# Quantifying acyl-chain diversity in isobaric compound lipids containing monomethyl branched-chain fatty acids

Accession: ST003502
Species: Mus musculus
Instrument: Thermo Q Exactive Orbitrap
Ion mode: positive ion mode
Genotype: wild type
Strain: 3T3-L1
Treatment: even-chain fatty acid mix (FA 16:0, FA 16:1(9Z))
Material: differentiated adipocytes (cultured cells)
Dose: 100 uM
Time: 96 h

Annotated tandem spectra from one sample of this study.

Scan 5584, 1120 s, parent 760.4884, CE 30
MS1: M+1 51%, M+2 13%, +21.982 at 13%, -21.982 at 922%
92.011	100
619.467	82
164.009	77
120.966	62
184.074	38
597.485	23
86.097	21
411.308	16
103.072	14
Ion formula C41H72NNaO8P+; adduct and structure open. (p = 0.92).
Peak formulas, by exact mass: m/z 86.097 C5H12N+; m/z 92.011 C3H3NNaO+; m/z 164.009 C2H8NNaO4P+; m/z 619.467 C39H64NaO4+

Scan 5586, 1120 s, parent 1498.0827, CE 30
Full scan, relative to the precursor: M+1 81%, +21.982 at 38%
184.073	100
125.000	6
No confident match or formula.

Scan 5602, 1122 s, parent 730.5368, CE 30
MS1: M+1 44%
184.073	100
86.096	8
Lipid: PC 32:2 (C40H76NO8P, [M+H]+). Only the total of carbons and double bonds is known.
Peak formulas, by exact mass: m/z 86.096 C5H12N+; m/z 184.073 C5H15NO4P+

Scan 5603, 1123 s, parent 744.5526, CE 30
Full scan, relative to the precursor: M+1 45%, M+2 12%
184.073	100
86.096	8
Likely formula C41H78NO8P ([M+H]+, ion C41H79NO8P+). (p = 1.00).
Peak formulas, by exact mass: m/z 86.096 C5H12N+; m/z 184.073 C5H15NO4P+

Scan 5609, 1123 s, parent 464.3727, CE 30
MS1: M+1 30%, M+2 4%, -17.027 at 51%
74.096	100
Tentative composition C28H50NO4+. (p = 0.78).
Peak formulas, by exact mass: m/z 74.096 C4H12N+

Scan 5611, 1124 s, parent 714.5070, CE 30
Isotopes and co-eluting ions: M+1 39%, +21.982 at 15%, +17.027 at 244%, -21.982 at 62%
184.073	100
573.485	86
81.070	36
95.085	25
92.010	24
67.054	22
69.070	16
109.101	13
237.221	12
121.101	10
Ion formula C39H73NO8P+; adduct and structure open. (p = 0.99).
Peak formulas, by exact mass: m/z 67.054 C5H7+; m/z 69.070 C5H9+; m/z 81.070 C6H9+; m/z 95.085 C7H11+; m/z 109.101 C8H13+; m/z 121.101 C9H13+; m/z 184.073 C5H15NO4P+; m/z 237.221 C16H29O+; m/z 573.485 C37H65O4+

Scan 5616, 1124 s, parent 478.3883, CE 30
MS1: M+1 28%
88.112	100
Tentative composition C29H52NO4+. (p = 0.74).
Peak formulas, by exact mass: m/z 88.112 C5H14N+

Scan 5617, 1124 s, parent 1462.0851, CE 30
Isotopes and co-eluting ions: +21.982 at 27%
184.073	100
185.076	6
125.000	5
Not annotated.

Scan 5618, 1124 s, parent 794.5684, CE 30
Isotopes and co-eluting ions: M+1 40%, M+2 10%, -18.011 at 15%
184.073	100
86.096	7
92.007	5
Ion formula C45H81NO8P+; adduct and structure open. (p = 1.00).
Peak formulas, by exact mass: m/z 86.096 C5H12N+; m/z 184.073 C5H15NO4P+

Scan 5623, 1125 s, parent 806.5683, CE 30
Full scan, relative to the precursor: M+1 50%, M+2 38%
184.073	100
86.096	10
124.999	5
Level 3: PC 38:6 | C46H80NO8P | [M+H]+.
Peak formulas, by exact mass: m/z 86.096 C5H12N+; m/z 124.999 C2H6O4P+; m/z 184.073 C5H15NO4P+

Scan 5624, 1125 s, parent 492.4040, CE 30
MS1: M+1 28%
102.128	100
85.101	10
Tentative composition C30H54NO4+. (p = 0.81).
Peak formulas, by exact mass: m/z 85.101 C6H13+

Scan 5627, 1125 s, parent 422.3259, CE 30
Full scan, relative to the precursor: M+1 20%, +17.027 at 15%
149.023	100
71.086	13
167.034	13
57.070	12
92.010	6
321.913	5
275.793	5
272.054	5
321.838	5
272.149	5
Likely formula C25H40O4 ([M+NH4]+, ion C25H44NO4+). (p = 0.91).
Peak formulas, by exact mass: m/z 57.070 C4H9+; m/z 71.086 C5H11+; m/z 149.023 C8H5O3+; m/z 167.034 C8H7O4+

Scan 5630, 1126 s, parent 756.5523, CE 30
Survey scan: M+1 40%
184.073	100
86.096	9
[M+H]+ of PC 34:3, C42H78NO8P (rule-based lipid annotation).
Peak formulas, by exact mass: m/z 86.096 C5H12N+; m/z 184.073 C5H15NO4P+

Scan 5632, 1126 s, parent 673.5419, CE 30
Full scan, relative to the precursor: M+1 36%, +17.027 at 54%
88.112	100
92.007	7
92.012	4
Not annotated.

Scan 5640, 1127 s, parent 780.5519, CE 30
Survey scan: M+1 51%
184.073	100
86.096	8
[M+H]+ of PC 36:5, C44H78NO8P (rule-based lipid annotation).
Peak formulas, by exact mass: m/z 86.096 C5H12N+; m/z 184.073 C5H15NO4P+

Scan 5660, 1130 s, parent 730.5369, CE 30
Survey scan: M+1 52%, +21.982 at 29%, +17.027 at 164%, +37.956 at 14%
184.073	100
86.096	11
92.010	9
[M+H]+ of PC 32:2, C40H76NO8P (rule-based lipid annotation).
Peak formulas, by exact mass: m/z 86.096 C5H12N+; m/z 184.073 C5H15NO4P+

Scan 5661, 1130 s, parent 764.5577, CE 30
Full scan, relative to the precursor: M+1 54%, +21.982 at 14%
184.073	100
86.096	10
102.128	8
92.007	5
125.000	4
Level 3: PC O-36:6 | C44H78NO7P | [M+H]+.
Peak formulas, by exact mass: m/z 86.096 C5H12N+; m/z 102.128 C6H16N+; m/z 125.000 C2H6O4P+; m/z 184.073 C5H15NO4P+

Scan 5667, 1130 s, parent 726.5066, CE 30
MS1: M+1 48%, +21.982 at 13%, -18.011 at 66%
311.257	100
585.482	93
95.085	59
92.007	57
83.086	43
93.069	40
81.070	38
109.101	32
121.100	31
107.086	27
Likely formula C40H72NO8P ([M+H]+, ion C40H73NO8P+). Likely class: Glycerophospholipids. (p = 0.96).
Peak formulas, by exact mass: m/z 81.070 C6H9+; m/z 83.086 C6H11+; m/z 93.069 C7H9+; m/z 95.085 C7H11+; m/z 107.086 C8H11+; m/z 109.101 C8H13+; m/z 121.100 C9H13+; m/z 311.257 C19H35O3+

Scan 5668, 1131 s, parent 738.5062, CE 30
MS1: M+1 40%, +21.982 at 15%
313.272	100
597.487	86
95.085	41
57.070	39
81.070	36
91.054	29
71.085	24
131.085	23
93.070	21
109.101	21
Ion formula C41H73NO8P+; adduct and structure open. (p = 1.00).
Peak formulas, by exact mass: m/z 57.070 C4H9+; m/z 71.085 C5H11+; m/z 81.070 C6H9+; m/z 91.054 C7H7+; m/z 93.070 C7H9+; m/z 95.085 C7H11+; m/z 109.101 C8H13+; m/z 131.085 C10H11+; m/z 313.272 C19H37O3+; m/z 597.487 C39H65O4+

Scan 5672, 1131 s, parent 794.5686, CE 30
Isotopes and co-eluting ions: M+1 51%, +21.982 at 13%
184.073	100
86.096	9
Ion formula C45H81NO8P+; adduct and structure open. Likely class: Glycerophospholipids. (p = 1.00).
Peak formulas, by exact mass: m/z 86.096 C5H12N+; m/z 184.073 C5H15NO4P+

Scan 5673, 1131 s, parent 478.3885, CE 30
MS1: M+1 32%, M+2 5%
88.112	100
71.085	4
Ion formula C29H52NO4+; adduct and structure open. (p = 0.90).
Peak formulas, by exact mass: m/z 71.085 C5H11+; m/z 88.112 C5H14N+

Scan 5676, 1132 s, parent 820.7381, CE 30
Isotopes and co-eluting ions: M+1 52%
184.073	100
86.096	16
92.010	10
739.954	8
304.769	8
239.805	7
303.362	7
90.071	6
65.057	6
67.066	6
Unassigned.

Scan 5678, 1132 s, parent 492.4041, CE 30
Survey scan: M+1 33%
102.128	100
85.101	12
Tentative composition C30H54NO4+. (p = 0.81).
Peak formulas, by exact mass: m/z 85.101 C6H13+

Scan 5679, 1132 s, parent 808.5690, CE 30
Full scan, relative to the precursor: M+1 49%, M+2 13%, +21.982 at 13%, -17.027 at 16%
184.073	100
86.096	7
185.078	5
Unknown.

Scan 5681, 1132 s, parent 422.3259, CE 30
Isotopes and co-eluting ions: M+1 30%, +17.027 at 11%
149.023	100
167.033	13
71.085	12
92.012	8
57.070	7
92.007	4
Likely formula C25H40O4 ([M+NH4]+, ion C25H44NO4+). (p = 0.93).
Peak formulas, by exact mass: m/z 57.070 C4H9+; m/z 71.085 C5H11+; m/z 149.023 C8H5O3+; m/z 167.033 C8H7O4+

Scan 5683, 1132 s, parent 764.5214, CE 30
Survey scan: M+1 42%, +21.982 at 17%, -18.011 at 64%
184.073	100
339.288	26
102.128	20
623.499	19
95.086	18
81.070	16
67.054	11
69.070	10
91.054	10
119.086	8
Ion formula C43H75NO8P+; adduct and structure open. Likely class: Glycerophospholipids. (p = 1.00).
Peak formulas, by exact mass: m/z 67.054 C5H7+; m/z 69.070 C5H9+; m/z 81.070 C6H9+; m/z 91.054 C7H7+; m/z 95.086 C7H11+; m/z 102.128 C6H16N+; m/z 119.086 C9H11+; m/z 184.073 C5H15NO4P+; m/z 339.288 C21H39O3+

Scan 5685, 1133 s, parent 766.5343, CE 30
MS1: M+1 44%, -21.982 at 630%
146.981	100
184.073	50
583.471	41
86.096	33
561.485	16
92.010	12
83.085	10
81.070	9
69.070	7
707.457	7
Likely formula C41H78NO8P ([M+Na]+, ion C41H78NNaO8P+). (p = 0.96).
Peak formulas, by exact mass: m/z 69.070 C5H9+; m/z 81.070 C6H9+; m/z 83.085 C6H11+; m/z 86.096 C5H12N+; m/z 92.010 C3H3NNaO+; m/z 146.981 C2H5NaO4P+; m/z 583.471 C38H63O4+

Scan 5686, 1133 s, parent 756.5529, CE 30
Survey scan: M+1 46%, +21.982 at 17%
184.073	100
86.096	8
phosphatidylcholine; PC 34:3; C42H78NO8P; [M+H]+.
Peak formulas, by exact mass: m/z 86.096 C5H12N+; m/z 184.073 C5H15NO4P+

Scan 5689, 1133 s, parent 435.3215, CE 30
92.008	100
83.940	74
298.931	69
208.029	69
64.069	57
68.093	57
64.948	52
Unknown.

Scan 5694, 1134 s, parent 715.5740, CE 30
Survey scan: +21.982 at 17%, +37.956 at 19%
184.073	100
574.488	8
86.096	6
[M+H]+ of SM 35:2;O2, C40H79N2O6P (rule-based lipid annotation).
Peak formulas, by exact mass: m/z 86.096 C5H12N+; m/z 184.073 C5H15NO4P+

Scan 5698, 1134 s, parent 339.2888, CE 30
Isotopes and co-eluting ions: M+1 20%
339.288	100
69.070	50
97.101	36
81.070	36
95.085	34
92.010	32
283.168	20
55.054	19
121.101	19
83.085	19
Ion formula C21H39O3+; adduct and structure open. (p = 1.00).
Peak formulas, by exact mass: m/z 55.054 C4H7+; m/z 69.070 C5H9+; m/z 81.070 C6H9+; m/z 83.085 C6H11+; m/z 95.085 C7H11+; m/z 97.101 C7H13+; m/z 121.101 C9H13+; m/z 339.288 C21H39O3+ precursor

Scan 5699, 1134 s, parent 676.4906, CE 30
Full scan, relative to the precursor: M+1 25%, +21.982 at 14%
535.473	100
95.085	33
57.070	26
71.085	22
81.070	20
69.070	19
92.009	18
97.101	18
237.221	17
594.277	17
[M+H]+ of PE 31:1, C36H70NO8P (rule-based lipid annotation). Sum composition; the individual chains are not resolved.
Peak formulas, by exact mass: m/z 57.070 C4H9+; m/z 69.070 C5H9+; m/z 71.085 C5H11+; m/z 81.070 C6H9+; m/z 95.085 C7H11+; m/z 97.101 C7H13+; m/z 237.221 C16H29O+

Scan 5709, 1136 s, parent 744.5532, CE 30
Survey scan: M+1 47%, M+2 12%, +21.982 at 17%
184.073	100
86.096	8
Likely formula C41H78NO8P ([M+H]+, ion C41H79NO8P+). (p = 1.00).
Peak formulas, by exact mass: m/z 86.096 C5H12N+; m/z 184.073 C5H15NO4P+

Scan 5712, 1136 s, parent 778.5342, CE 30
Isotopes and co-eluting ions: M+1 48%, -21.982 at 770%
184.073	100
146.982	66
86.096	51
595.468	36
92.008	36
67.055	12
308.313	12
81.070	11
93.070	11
Ion formula C42H78NNaO8P+; adduct and structure open. Likely class: Glycerophospholipids. (p = 0.97).
Peak formulas, by exact mass: m/z 67.055 C5H7+; m/z 81.070 C6H9+; m/z 86.096 C5H12N+; m/z 93.070 C7H9+; m/z 146.982 C2H5NaO4P+

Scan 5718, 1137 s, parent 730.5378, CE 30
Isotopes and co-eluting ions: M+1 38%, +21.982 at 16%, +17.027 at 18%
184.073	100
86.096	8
PC 32:2, C40H76NO8P, [M+H]+; phosphatidylcholine by its class-specific fragments.
Peak formulas, by exact mass: m/z 86.096 C5H12N+; m/z 184.073 C5H15NO4P+

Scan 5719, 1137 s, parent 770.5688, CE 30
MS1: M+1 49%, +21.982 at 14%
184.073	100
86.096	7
Ion formula C43H81NO8P+; adduct and structure open. (p = 0.99).
Peak formulas, by exact mass: m/z 86.096 C5H12N+; m/z 184.073 C5H15NO4P+

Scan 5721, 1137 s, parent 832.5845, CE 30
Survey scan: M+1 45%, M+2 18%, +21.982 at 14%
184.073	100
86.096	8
[M+H]+ of PC 40:7, C48H82NO8P (rule-based lipid annotation). Sum composition; the individual chains are not resolved.
Peak formulas, by exact mass: m/z 86.096 C5H12N+; m/z 184.073 C5H15NO4P+

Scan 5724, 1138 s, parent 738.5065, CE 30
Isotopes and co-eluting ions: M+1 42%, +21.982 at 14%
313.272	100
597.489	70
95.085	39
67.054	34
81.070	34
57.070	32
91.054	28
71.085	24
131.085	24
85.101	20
PE 36:5, C41H72NO8P, [M+H]+; phosphatidylethanolamine by its class-specific fragments. Sum composition; the individual chains are not resolved.
Peak formulas, by exact mass: m/z 57.070 C4H9+; m/z 67.054 C5H7+; m/z 71.085 C5H11+; m/z 81.070 C6H9+; m/z 85.101 C6H13+; m/z 91.054 C7H7+; m/z 95.085 C7H11+; m/z 131.085 C10H11+; m/z 313.272 C19H37O3+
